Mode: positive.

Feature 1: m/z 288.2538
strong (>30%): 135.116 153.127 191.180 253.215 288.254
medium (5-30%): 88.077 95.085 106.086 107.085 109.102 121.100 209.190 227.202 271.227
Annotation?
Ion formula C16H34NO3+; adduct and structure open. Confidence 0.95. RT = 0.9 min.
Assigned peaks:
  288.254: C16H34NO3+ (precursor)
  271.227: C16H31O3+
  253.215: C16H29O2+
  227.202: C14H27O2+
  209.190: C14H25O+
  191.180: C14H23+
  153.127: C10H17O+
  135.116: C10H15+
  121.100: C9H13+
  109.102: C8H13+
  107.085: C8H11+
  95.085: C7H11+

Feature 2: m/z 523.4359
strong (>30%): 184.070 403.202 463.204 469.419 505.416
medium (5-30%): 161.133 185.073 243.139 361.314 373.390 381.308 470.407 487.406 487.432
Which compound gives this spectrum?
Not annotated. RT = 2.2 min

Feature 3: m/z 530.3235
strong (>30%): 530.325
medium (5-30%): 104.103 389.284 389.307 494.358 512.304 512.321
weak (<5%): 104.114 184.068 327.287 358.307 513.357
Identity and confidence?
Lipid: LPE 22:4 (C27H48NO7P, [M+H]+). RT = 1.9 min.
Assigned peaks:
  530.325: C27H49NO7P+ (precursor)
  389.307: C25H41O3+
  327.287: C20H39O3+

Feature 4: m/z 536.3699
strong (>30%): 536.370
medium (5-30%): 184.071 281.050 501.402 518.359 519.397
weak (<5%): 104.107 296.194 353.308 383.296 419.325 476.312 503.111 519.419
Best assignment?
[M+H]+ of LPC 19:1, C27H54NO7P (rule-based lipid annotation). Double-bond position and branching are not determined. RT = 2.2 min.
Assigned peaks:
  536.370: C27H55NO7P+ (precursor)
  518.359: C27H53NO6P+
  476.312: C24H47NO6P+
  383.296: C26H39O2+
  353.308: C25H39N+•
  184.071: C9H12O4+•
  104.107: C5H14NO+

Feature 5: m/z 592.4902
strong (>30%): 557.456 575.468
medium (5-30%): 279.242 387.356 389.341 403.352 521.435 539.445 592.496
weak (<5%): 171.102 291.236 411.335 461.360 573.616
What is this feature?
Likely formula C36H62O5 ([M+NH4]+, ion C36H66NO5+). Confidence 0.91. RT = 2.7 min.
Assigned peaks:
  592.496: C36H66NO5+ (precursor)
  575.468: C36H63O5+
  557.456: C36H61O4+
  539.445: C36H59O3+
  521.435: C36H57O2+
  389.341: C26H45O2+
  171.102: C9H15O3+

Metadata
Organism or sample type: Homo sapiens
This injection: material: plasma
Study: Metabolomics Workbench ST000708 - GNPS - Metabolic effects of weight reduction of very low energy diet vs dietary counseling
Accession: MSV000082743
